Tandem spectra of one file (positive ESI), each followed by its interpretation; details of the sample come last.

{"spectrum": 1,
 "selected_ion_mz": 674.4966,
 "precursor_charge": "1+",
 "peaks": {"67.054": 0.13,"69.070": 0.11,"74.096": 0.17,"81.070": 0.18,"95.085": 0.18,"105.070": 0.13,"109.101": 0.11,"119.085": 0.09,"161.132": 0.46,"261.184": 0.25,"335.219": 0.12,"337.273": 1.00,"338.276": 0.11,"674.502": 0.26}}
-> Formula only (level 4): ion C40H68NO7+; adduct uncertain. It comes off at 9.8 min.
Annotated peaks: 67.054 = C5H7+ | 69.070 = C5H9+ | 74.096 = C4H12N+ | 81.070 = C6H9+ | 95.085 = C7H11+ | 105.070 = C8H9+ | 109.101 = C8H13+ | 119.085 = C9H11+ | 161.132 = C12H17+ | 261.184 = C17H25O2+ | 337.273 = C21H37O3+ | 674.502 = precursor

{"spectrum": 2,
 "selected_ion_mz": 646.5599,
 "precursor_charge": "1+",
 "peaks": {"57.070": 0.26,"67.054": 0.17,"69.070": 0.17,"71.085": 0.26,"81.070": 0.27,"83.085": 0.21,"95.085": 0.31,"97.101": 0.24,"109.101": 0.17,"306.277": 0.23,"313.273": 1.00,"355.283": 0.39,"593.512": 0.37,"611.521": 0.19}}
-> Ion formula C37H76NO7+; adduct and structure open. It comes off at 10.1 min.
Annotated peaks: 57.070 = C4H9+ | 67.054 = C5H7+ | 69.070 = C5H9+ | 71.085 = C5H11+ | 81.070 = C6H9+ | 83.085 = C6H11+ | 95.085 = C7H11+ | 97.101 = C7H13+ | 109.101 = C8H13+ | 306.277 = C20H36NO+ | 313.273 = C19H37O3+ | 355.283 = C21H39O4+ | 593.512 = C37H69O5+ (loss of 2 H2O + NH3) | 611.521 = C37H71O6+ (loss of H2O + NH3)

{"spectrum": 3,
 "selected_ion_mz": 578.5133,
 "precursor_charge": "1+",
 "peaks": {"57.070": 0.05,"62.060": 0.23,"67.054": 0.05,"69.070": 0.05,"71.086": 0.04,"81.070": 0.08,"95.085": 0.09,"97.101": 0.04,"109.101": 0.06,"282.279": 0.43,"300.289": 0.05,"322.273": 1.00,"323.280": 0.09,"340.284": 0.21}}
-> Formula only (level 4): ion C36H68NO4+; adduct uncertain. It comes off at 10.4 min.
Annotated peaks: 57.070 = C4H9+ | 67.054 = C5H7+ | 69.070 = C5H9+ | 71.086 = C5H11+ | 81.070 = C6H9+ | 95.085 = C7H11+ | 109.101 = C8H13+ | 282.279 = C18H36NO+ | 300.289 = C18H38NO2+ | 322.273 = C20H36NO2+ | 340.284 = C20H38NO3+

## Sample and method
Sample origin: Alternaria
MS platform: Q Exactive
Sample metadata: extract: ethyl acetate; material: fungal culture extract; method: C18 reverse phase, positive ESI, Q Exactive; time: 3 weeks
Dataset: Chemical and Genetic Fungal Diversity
Tags: LCMS, ALTERNARIA
MassIVE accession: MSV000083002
